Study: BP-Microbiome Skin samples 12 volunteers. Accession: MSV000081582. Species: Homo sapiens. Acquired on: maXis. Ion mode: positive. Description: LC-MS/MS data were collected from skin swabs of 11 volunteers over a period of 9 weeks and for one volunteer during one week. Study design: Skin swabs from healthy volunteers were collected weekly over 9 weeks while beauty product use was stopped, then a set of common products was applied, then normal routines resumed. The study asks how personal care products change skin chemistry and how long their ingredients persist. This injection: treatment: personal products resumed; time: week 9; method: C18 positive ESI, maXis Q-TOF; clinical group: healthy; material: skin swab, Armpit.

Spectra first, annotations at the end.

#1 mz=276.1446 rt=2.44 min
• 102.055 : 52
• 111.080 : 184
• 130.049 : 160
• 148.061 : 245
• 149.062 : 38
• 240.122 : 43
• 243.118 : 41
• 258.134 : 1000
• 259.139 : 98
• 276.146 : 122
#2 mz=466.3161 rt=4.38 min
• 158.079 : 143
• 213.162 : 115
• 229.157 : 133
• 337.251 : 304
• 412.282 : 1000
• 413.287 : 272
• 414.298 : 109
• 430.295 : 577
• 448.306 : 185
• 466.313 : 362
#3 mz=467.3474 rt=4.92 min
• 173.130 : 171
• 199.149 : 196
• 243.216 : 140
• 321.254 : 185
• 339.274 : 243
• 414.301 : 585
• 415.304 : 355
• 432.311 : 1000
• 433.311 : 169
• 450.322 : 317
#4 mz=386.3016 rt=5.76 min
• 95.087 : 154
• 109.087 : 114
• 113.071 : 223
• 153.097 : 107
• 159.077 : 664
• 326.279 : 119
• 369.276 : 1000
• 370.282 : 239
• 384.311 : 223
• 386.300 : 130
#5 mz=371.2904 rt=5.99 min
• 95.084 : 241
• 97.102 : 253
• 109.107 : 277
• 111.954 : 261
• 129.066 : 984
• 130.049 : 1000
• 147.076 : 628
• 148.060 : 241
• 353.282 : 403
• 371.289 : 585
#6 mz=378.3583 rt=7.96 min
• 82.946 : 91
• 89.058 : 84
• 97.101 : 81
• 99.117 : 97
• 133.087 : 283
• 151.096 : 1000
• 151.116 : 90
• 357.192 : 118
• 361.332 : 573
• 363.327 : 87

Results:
1 (276.1446): Likely formula C12H21NO6 ([M+H]+, ion C12H22NO6+).
Annotated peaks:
m/z 276.146 C12H22NO6+ (precursor)
m/z 258.134 C12H20NO5+ loss of H2O
m/z 240.122 C12H18NO4+ loss of 2 H2O
m/z 148.061 C5H10NO4+ loss of C7H12O2
m/z 130.049 C5H8NO3+ loss of C7H14O3
m/z 111.080 C7H11O+ loss of C5H11NO5
m/z 102.055 C4H8NO2+ loss of C8H14O4
Structure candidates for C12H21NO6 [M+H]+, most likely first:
CCCC(O)CCC(=O)NC(CCC(=O)O)C(=O)O (in silico) 8%
2-(3-hydroxyheptanoylamino)pentanedioic acid, CCCCC(O)CC(=O)NC(CCC(=O)O)C(=O)O (in silico) 8%
not listed 84%
2 (466.3161): Formula C26H43NO6, ion [M+H]+. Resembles glycocholic acid (CC(CCC(=O)NCC(=O)O)C1CCC2C3C(O)CC4CC(O)CCC4(C)C3CC(O)C12C) but not peak for peak; possibly an isomer.
Annotated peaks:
m/z 466.313 C26H44NO6+ (precursor)
m/z 448.306 C26H42NO5+ loss of H2O
m/z 430.295 C26H40NO4+ loss of 2 H2O
m/z 412.282 C26H38NO3+ loss of 3 H2O
m/z 337.251 C24H33O+ loss of C2H11NO5
m/z 229.157 C16H21O+
m/z 213.162 C16H21+
3 (467.3474): Glycoursodeoxycholic acid, CC(CCC(=O)NCC(=O)O)C1CCC2C3C(O)CC4CC(O)CCC4(C)C3CCC12C or a close isomer (C26H43NO5, [M+NH4]+). Likely class: Steroids and steroid derivatives.
Annotated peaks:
m/z 450.322 C26H44NO5+ loss of NH3
m/z 432.311 C26H42NO4+ loss of H2O + NH3
m/z 414.301 C26H40NO3+ loss of 2 H2O + NH3
m/z 321.254 C19H33N2O2+ loss of C7H14O3
m/z 199.149 C15H19+
m/z 173.130 C8H17N2O2+
Structure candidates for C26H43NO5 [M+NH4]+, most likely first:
glycodeoxycholic acid, CC(CCC(=O)NCC(=O)O)C1CCC2C3CCC4CC(O)CCC4(C)C3CC(O)C12C 30%
Glycohyodeoxycholic acid, CC(CCC(=O)NCC(=O)O)C1CCC2C3CC(O)C4CC(O)CCC4(C)C3CCC12C 15%
Glycoursodeoxycholic acid, CC(CCC(=O)NCC(=O)O)C1CCC2C3C(O)CC4CC(O)CCC4(C)C3CCC12C 5%
not listed 50%
4 (386.3016): Likely formula C20H39N3O4 ([M+H]+, ion C20H40N3O4+). (p = 0.91).
Annotated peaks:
m/z 386.300 C20H40N3O4+ (precursor)
m/z 369.276 C20H37N2O4+ loss of NH3
m/z 326.279 C18H36N3O2+ loss of C2H4O2
m/z 159.077 C6H11N2O3+
m/z 113.071 C5H9N2O+
m/z 95.087 C7H11+
Structure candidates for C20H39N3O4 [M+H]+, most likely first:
Citrulline-C14:0, CCCCCCCCCCCCCC(=O)NC(CCCNC(N)=O)C(=O)O (in silico) 8%
not listed 92%
5 (371.2904): The ion is C20H39N2O4+. (p = 0.96).
Annotated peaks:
m/z 371.289 C20H39N2O4+ (precursor)
m/z 353.282 C20H37N2O3+ loss of H2O
m/z 148.060 C5H10NO4+
m/z 147.076 C5H11N2O3+
m/z 130.049 C5H8NO3+
m/z 129.066 C5H9N2O2+
m/z 97.102 C7H13+
m/z 95.084 C7H11+
6 (378.3583): Likely formula C21H44O4 ([M+NH4]+, ion C21H48NO4+). (p = 0.93).
Annotated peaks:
m/z 361.332 C21H45O4+ loss of NH3
m/z 151.096 C6H15O4+
m/z 99.117 C7H15+
m/z 97.101 C7H13+
Structure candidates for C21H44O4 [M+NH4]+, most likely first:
2-[2-(2-pentadecoxyethoxy)ethoxy]ethanol, CCCCCCCCCCCCCCCOCCOCCOCCO 23%
CC(C)CCCCCCCCCCCCOCCOCCOCCO (in silico) 4%
not listed 73%
